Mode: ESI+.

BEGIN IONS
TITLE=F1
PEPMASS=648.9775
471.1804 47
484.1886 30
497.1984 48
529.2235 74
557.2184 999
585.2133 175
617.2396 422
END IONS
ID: Not annotated. RT 11.4 min.

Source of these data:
Source given for the study: environmental samples
Mass spectrometer: Q Exactive
This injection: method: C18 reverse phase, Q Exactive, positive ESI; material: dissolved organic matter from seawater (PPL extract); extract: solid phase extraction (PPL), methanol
Dataset: Lab ETNP 2017 and 2018
Repository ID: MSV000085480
